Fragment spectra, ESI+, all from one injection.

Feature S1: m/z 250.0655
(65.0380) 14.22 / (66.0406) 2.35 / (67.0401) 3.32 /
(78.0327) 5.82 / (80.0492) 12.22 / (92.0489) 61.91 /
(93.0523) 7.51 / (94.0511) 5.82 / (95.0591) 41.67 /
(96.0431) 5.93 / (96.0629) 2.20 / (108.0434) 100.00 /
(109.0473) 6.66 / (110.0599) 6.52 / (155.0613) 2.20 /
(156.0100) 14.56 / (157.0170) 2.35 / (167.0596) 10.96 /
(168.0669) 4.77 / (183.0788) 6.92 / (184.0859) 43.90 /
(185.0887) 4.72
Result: Neutral formula C11H11N3O2S ([M+H]+); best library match Sulfapyridine, SMILES Nc1ccc(S(=O)(=O)Nc2ccccn2)cc1. Elutes at 1.5 min.
Annotated peaks: 65.0380 = C5H5+; 80.0492 = C5H6N+ from *c1ccccn1; 92.0489 = C6H6N+ from *c1ccc(N)cc1; 95.0591 = C5H7N2+ from *Nc1ccccn1; 96.0431 = C5H6NO+; 108.0434 = C6H6NO+; 110.0599 = C6H8NO+; 156.0100 = C6H6NO2S+ from *S(=O)(=O)c1ccc(N)cc1; 167.0596 = C11H7N2+; 184.0859 = C11H10N3+

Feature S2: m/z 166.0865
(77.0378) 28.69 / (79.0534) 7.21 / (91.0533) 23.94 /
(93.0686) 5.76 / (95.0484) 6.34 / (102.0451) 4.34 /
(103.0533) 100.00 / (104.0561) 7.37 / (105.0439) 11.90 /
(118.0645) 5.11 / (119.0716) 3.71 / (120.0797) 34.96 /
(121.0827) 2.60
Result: Neutral formula C9H11NO2 ([M+H]+); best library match Phenylalanine, SMILES NC(Cc1ccccc1)C(=O)O. Elutes at 0.5 min.
Annotated peaks: 77.0378 = C6H5+ phenyl; 79.0534 = C6H7+ from *c1ccccc1; 91.0533 = C7H7+ benzyl/tropylium; 93.0686 = C7H9+ from *Cc1ccccc1; 103.0533 = C8H7+; 118.0645 = C8H8N+; 120.0797 = C8H10N+ phenylalanine immonium

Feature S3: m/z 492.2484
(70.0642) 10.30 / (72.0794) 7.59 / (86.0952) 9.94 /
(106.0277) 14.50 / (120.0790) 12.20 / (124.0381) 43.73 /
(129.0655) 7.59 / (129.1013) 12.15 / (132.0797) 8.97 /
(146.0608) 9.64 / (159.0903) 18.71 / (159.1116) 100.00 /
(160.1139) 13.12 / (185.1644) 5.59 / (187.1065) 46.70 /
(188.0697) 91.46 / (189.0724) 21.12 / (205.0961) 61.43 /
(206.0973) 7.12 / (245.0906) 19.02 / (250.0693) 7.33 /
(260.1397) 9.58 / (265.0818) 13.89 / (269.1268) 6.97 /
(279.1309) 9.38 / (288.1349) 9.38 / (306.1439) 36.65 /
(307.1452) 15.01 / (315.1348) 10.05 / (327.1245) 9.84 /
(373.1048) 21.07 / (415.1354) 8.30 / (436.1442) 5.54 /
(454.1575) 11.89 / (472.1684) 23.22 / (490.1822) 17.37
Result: C23H34N5O7+; most likely C23H33N5O7 as [M+H]+. No structure assigned. (p = 0.92). Elutes at 3.1 min.
Annotated peaks: 70.0642 = C4H8N+; 72.0794 = C4H10N+; 86.0952 = C5H12N+; 106.0277 = C6H4NO+; 120.0790 = C8H10N+; 124.0381 = C6H6NO2+; 129.0655 = C5H9N2O2+; 129.1013 = C6H13N2O+; 132.0797 = C9H10N+; 159.0903 = C10H11N2+; 159.1116 = C7H15N2O2+; 185.1644 = C10H21N2O+; 187.1065 = C8H15N2O3+; 188.0697 = C11H10NO2+; 205.0961 = C11H13N2O2+; 245.0906 = C13H13N2O3+; 265.0818 = C12H13N2O5+; 269.1268 = C16H17N2O2+; 288.1349 = C20H18NO+; 306.1439 = C15H20N3O4+
Structure candidates for C23H33N5O7 [M+H]+, most likely first: CC(C)C(NC(=O)C(N)CO)C(=O)NC(C(=O)NC(Cc1c[nH]c2ccccc12)C(=O)O)C(C)O (in silico): 21%; not listed: 79%

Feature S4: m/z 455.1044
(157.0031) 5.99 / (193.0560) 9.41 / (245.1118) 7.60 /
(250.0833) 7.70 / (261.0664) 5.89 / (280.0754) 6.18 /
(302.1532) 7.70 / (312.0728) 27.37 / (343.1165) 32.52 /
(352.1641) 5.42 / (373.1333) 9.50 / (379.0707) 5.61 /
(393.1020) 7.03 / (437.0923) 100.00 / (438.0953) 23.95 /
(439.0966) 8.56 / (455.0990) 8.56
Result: Unassigned. Elutes at 2.4 min.

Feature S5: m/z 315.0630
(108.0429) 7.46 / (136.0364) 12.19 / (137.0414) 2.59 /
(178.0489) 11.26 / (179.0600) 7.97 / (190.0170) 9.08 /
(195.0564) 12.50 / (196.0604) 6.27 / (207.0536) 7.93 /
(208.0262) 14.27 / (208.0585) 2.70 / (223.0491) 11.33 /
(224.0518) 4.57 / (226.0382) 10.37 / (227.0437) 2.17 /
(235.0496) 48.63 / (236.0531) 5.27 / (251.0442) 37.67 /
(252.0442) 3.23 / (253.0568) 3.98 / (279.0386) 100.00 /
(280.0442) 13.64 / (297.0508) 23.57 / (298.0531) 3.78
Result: C15H11N2O6+; most likely C15H10N2O6 as [M+H]+. No structure assigned. (p = 0.96). Elutes at 1.7 min.
Annotated peaks: 108.0429 = C6H6NO+; 178.0489 = C9H8NO3+; 179.0600 = C12H7N2+; 207.0536 = C13H7N2O+; 223.0491 = C13H7N2O2+; 297.0508 = C15H9N2O5+

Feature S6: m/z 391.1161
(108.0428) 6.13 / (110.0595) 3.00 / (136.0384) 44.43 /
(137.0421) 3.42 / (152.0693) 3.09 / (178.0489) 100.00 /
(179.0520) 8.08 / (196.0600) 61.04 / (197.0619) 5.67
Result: The ion is C18H19N2O8+. (p = 1.00). Elutes at 1.7 min.
Annotated peaks: 108.0428 = C6H6NO+; 136.0384 = C7H6NO2+; 178.0489 = C9H8NO3+; 196.0600 = C9H10NO4+

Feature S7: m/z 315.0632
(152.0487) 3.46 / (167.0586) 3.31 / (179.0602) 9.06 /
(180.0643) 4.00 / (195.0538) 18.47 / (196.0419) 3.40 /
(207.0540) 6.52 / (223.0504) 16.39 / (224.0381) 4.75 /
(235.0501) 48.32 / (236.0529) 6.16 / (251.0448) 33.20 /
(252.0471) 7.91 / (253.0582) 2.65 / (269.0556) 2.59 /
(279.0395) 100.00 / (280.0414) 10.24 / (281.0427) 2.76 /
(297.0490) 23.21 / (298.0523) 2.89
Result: C15H11N2O6+; most likely C15H10N2O6 as [M+H]+. No structure assigned. (p = 0.98). Elutes at 1.5 min.
Annotated peaks: 179.0602 = C12H7N2+; 195.0538 = C12H7N2O+; 207.0540 = C13H7N2O+; 297.0490 = C15H9N2O5+

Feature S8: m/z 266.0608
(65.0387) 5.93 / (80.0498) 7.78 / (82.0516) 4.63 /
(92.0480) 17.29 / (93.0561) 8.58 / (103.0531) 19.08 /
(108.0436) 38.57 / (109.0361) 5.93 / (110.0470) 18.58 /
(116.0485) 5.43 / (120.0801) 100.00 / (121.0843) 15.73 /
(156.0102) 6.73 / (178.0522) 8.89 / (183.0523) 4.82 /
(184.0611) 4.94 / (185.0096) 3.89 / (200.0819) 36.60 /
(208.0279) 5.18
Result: C11H12N3O3S+; most likely C11H11N3O3S as [M+H]+. No structure assigned. (p = 0.99). Elutes at 1.8 min.
Annotated peaks: 65.0387 = C5H5+; 80.0498 = C5H6N+; 92.0480 = C6H6N+; 103.0531 = C8H7+; 108.0436 = C6H6NO+; 110.0470 = C5H6N2O+•; 116.0485 = C8H6N+; 120.0801 = C8H10N+; 156.0102 = C6H6NO2S+; 200.0819 = C11H10N3O+
Structure candidates for C11H11N3O3S [M+H]+, most likely first: 5-Hydroxysulfapyridine, Nc1ccc(S(=O)(=O)Nc2ccc(O)cn2)cc1: 39%; Nc1ccc(S(=O)(=O)Nc2ncccc2O)cc1 (in silico): 6%; not listed: 55%

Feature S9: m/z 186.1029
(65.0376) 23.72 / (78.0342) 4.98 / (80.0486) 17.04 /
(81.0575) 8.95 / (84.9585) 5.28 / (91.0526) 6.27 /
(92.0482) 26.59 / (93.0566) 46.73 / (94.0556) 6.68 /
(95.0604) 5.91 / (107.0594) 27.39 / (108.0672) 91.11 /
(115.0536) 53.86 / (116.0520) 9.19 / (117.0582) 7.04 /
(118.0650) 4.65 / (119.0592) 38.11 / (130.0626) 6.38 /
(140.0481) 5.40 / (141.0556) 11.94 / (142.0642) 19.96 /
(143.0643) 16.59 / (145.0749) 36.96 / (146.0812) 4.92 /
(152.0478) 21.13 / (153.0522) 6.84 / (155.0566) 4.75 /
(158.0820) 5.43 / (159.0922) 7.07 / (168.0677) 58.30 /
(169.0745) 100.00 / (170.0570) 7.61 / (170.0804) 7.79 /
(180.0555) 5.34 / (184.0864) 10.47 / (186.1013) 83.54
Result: The ion is C11H12N3+. (p = 1.00). Elutes at 0.5 min.
Annotated peaks: 65.0376 = C5H5+; 78.0342 = C5H4N+; 80.0486 = C5H6N+; 91.0526 = C7H7+; 92.0482 = C6H6N+; 93.0566 = C6H7N+•; 107.0594 = C6H7N2+; 108.0672 = C6H8N2+•; 115.0536 = C9H7+; 118.0650 = C8H8N+; 119.0592 = C7H7N2+; 140.0481 = C10H6N+; 141.0556 = C10H7N+•; 142.0642 = C10H8N+; 145.0749 = C9H9N2+; 168.0677 = C11H8N2+•; 169.0745 = C11H9N2+; 186.1013 = C11H12N3+ precursor

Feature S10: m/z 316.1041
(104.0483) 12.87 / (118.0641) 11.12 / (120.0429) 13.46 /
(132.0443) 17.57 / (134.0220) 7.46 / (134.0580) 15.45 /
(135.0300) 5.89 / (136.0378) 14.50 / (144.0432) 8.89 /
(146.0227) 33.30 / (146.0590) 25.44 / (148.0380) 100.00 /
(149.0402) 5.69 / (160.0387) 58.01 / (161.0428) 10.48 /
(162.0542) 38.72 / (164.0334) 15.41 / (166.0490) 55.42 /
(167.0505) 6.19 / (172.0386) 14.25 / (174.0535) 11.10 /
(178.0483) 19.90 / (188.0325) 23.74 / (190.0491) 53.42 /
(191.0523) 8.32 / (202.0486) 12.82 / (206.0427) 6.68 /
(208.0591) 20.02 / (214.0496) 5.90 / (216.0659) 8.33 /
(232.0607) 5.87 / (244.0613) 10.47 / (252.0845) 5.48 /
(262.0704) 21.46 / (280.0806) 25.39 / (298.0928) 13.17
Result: C13H18NO8+; most likely C13H17NO8 as [M+H]+. No structure assigned. (p = 0.99). Elutes at 0.4 min.
Annotated peaks: 104.0483 = C7H6N+; 118.0641 = C8H8N+; 120.0429 = C7H6NO+; 132.0443 = C8H6NO+; 134.0220 = C7H4NO2+; 136.0378 = C7H6NO2+; 144.0432 = C9H6NO+; 146.0590 = C9H8NO+; 148.0380 = C8H6NO2+; 160.0387 = C9H6NO2+; 162.0542 = C9H8NO2+; 164.0334 = C8H6NO3+; 166.0490 = C8H8NO3+; 172.0386 = C10H6NO2+; 174.0535 = C10H8NO2+; 178.0483 = C9H8NO3+; 188.0325 = C10H6NO3+; 190.0491 = C10H8NO3+; 202.0486 = C11H8NO3+; 206.0427 = C10H8NO4+; 208.0591 = C10H10NO4+; 214.0496 = C12H8NO3+; 232.0607 = C12H10NO4+; 252.0845 = C12H14NO5+; 262.0704 = C13H12NO5+; 280.0806 = C13H14NO6+
Structure candidates for C13H17NO8 [M+H]+, most likely first: O=C(O)c1cccc(O)c1NCC(=O)C(O)C(O)C(O)CO (in silico): 11%; O=C(O)c1cccc(O)c1NCC1(O)OC(CO)C(O)C1O (in silico): 4%; not listed: 85%

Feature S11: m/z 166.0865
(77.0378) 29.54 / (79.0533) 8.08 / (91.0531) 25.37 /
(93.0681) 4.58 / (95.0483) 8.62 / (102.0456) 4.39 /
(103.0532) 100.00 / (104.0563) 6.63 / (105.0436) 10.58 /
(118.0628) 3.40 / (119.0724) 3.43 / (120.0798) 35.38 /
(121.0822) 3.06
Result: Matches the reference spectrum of Phenylalanine. Formula C9H11NO2, ion [M+H]+, structure NC(Cc1ccccc1)C(=O)O. Regioisomers cannot be ruled out by MS2. Elutes at 0.5 min.
Annotated peaks: 77.0378 = C6H5+ phenyl; 79.0533 = C6H7+ from *c1ccccc1; 91.0531 = C7H7+ benzyl/tropylium; 103.0532 = C8H7+; 120.0798 = C8H10N+ phenylalanine immonium

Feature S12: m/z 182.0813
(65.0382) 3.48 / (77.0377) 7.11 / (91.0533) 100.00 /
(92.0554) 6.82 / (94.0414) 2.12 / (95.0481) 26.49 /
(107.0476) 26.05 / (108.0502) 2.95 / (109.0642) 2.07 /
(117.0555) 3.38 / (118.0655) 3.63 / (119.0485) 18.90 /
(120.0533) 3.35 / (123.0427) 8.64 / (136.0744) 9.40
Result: [M+H]+, C9H11NO3, OC(=O)C(N)Cc1ccc(O)cc1, Tyrosine [level 2]. Elutes at 0.3 min.
Annotated peaks: 65.0382 = C5H5+; 77.0377 = C6H5+ phenyl; 91.0533 = C7H7+ benzyl/tropylium; 95.0481 = C6H7O+ from *c1ccc(O)cc1; 107.0476 = C7H7O+ hydroxybenzyl; 109.0642 = C7H9O+ from *Cc1ccc(O)cc1; 119.0485 = C8H7O+; 123.0427 = C7H7O2+; 136.0744 = C8H10NO+ tyrosine immonium

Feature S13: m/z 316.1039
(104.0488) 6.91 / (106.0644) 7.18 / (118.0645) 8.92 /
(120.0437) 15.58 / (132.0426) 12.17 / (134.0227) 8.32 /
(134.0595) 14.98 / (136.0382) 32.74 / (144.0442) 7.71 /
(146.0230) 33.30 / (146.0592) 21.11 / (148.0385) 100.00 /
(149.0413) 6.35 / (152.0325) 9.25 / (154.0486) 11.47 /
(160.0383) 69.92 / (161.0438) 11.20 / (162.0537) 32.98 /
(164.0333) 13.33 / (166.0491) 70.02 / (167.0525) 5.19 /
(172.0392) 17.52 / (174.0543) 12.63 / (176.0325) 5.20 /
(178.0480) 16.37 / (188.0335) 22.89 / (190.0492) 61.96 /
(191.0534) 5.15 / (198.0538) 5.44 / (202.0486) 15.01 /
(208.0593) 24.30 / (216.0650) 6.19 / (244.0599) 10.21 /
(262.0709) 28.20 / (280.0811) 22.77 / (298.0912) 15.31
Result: C13H18NO8+; most likely C13H17NO8 as [M+H]+. No structure assigned. (p = 0.99). Elutes at 0.3 min.
Annotated peaks: 104.0488 = C7H6N+; 106.0644 = C7H8N+; 118.0645 = C8H8N+; 120.0437 = C7H6NO+; 132.0426 = C8H6NO+; 134.0227 = C7H4NO2+; 134.0595 = C8H8NO+; 136.0382 = C7H6NO2+; 144.0442 = C9H6NO+; 146.0592 = C9H8NO+; 148.0385 = C8H6NO2+; 152.0325 = C7H6NO3+; 154.0486 = C7H8NO3+; 160.0383 = C9H6NO2+; 162.0537 = C9H8NO2+; 164.0333 = C8H6NO3+; 166.0491 = C8H8NO3+; 172.0392 = C10H6NO2+; 174.0543 = C10H8NO2+; 178.0480 = C9H8NO3+; 188.0335 = C10H6NO3+; 190.0492 = C10H8NO3+; 198.0538 = C12H8NO2+; 202.0486 = C11H8NO3+; 208.0593 = C10H10NO4+; 216.0650 = C12H10NO3+; 244.0599 = C13H10NO4+; 262.0709 = C13H12NO5+; 280.0811 = C13H14NO6+; 298.0912 = C13H16NO7+
Structure candidates for C13H17NO8 [M+H]+, most likely first: O=C(O)c1cccc(O)c1NCC(=O)C(O)C(O)C(O)CO (in silico): 11%; O=C(O)c1cccc(O)c1NCC1(O)OC(CO)C(O)C1O (in silico): 4%; not listed: 85%

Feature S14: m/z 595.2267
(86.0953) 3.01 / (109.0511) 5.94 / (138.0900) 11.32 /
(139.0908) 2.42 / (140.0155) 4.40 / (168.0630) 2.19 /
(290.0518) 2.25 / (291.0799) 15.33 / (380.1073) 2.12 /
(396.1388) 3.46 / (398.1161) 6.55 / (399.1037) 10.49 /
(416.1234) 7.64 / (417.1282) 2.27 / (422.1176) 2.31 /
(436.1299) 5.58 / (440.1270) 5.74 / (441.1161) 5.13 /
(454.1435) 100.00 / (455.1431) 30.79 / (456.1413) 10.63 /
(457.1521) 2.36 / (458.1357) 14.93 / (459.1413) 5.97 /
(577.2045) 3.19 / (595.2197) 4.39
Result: C32H33F2N2O7+ fits the precursor and fragments; [M+H]+ of C32H32F2N2O7. Structure not assigned. Elutes at 3.3 min.
Annotated peaks: 138.0900 = C8H12NO+; 140.0155 = C3H4F2NO3+; 416.1234 = C29H16F2N+; 440.1270 = C24H20F2NO5+; 454.1435 = C25H22F2NO5+; 595.2197 = C32H33F2N2O7+ precursor

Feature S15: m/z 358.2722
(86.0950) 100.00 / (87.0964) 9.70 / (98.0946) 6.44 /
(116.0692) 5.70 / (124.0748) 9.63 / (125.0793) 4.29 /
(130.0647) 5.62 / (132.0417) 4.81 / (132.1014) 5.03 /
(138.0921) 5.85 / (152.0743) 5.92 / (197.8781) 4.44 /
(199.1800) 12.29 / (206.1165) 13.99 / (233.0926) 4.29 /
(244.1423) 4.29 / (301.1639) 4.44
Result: C18H36N3O4+; most likely C18H35N3O4 as [M+H]+. No structure assigned. (p = 0.92). Elutes at 3.6 min.
Annotated peaks: 86.0950 = C5H12N+; 116.0692 = C5H10NO2+; 124.0748 = C7H10NO+; 130.0647 = C9H8N+; 132.1014 = C6H14NO2+; 199.1800 = C11H23N2O+

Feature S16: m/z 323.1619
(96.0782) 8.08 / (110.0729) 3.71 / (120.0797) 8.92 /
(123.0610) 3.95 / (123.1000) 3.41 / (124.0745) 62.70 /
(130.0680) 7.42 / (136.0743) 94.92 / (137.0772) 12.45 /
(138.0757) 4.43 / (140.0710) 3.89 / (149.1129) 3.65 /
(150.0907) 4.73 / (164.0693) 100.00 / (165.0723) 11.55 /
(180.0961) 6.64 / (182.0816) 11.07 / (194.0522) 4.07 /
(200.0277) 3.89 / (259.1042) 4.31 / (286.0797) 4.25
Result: The ion is C16H23N2O5+. (p = 0.98). Elutes at 3.2 min.
Annotated peaks: 120.0797 = C8H10N+; 124.0745 = C7H10NO+; 136.0743 = C8H10NO+; 138.0757 = C4H12NO4+; 150.0907 = C9H12NO+; 164.0693 = C9H10NO2+

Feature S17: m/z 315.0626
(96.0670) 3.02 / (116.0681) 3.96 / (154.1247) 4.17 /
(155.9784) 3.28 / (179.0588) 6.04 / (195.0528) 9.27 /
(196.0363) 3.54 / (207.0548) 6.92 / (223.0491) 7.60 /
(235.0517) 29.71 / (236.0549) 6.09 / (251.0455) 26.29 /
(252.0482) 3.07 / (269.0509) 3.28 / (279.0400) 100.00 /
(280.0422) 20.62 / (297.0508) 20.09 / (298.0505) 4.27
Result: C15H11N2O6+; most likely C15H10N2O6 as [M+H]+. No structure assigned. (p = 0.99). Elutes at 1.5 min.
Annotated peaks: 179.0588 = C12H7N2+; 195.0528 = C12H7N2O+; 207.0548 = C13H7N2O+; 223.0491 = C13H7N2O2+; 297.0508 = C15H9N2O5+

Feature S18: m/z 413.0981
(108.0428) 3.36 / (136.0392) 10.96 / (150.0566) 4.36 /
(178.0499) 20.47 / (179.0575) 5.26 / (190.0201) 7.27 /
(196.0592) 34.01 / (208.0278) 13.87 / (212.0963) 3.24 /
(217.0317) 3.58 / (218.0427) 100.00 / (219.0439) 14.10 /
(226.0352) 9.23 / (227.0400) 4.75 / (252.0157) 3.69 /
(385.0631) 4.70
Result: The ion is C18H18N2NaO8+. Class: Benzene and substituted derivatives. (p = 0.97). Elutes at 1.7 min.
Annotated peaks: 136.0392 = C7H6NO2+; 178.0499 = C9H8NO3+; 179.0575 = C10H8N2Na+; 196.0592 = C9H10NO4+; 218.0427 = C11H8NO4+; 227.0400 = C10H8N2NaO3+; 385.0631 = C16H14N2NaO8+

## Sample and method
Sample origin: Homo sapiens
Mass spectrometer: maXis
Preparation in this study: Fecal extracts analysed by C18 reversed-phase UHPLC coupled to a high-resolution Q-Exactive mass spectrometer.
Clinical group: ulcerative colitis
Material: feces
Dataset: IBD Severity Part 2 Human Samples
